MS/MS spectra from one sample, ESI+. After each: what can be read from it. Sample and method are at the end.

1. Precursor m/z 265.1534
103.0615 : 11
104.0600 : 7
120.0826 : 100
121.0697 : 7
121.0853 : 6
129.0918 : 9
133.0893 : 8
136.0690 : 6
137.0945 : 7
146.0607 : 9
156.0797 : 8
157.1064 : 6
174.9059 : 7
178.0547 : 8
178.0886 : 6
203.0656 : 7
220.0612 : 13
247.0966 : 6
Assigned ions: 129.0918 C7H13O2+, 120.0826 C8H10N+. Ion C14H21N2O3+, likely [M+H]+ of C14H20N2O3; structure open. Class: Carboxylic acids and derivatives. (p = 0.90). Eluted at 71 s.

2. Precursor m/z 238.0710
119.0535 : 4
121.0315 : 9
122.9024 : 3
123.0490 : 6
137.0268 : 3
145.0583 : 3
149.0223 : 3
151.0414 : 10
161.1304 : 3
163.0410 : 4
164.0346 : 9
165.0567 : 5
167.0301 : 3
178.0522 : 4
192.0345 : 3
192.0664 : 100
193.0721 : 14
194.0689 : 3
Ion C11H12NO5+, likely [M+H]+ of C11H11NO5; structure open. Class: Carboxylic acids and derivatives. (p = 0.94). Eluted at 136 s.
Candidates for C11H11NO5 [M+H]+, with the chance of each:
- CC(C(=O)O)N1Cc2c(O)cc(O)cc2C1=O (in silico), p=0.19
- none of these, p=0.81

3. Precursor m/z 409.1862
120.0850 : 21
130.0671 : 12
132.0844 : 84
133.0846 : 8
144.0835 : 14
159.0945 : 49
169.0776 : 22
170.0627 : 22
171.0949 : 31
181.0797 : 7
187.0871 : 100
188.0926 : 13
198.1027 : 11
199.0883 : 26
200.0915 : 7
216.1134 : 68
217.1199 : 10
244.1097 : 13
Composition C22H25N4O4+; not identified further. Class: Carboxylic acids and derivatives. (p = 0.99). Eluted at 207 s.

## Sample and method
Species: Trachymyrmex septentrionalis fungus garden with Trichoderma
Instrument: impact
Preparation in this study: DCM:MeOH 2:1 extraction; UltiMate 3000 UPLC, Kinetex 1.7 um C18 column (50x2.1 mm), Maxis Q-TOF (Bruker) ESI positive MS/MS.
Treatment: Trichoderma sp. JKS1879
Extract: dichloromethane-methanol 2:1
Material: fungus garden
Data set: Trachymyrmex septentrionalis fungus garden colonized with Trichoderma sp JKS1879 JKS1921 and JKS1884
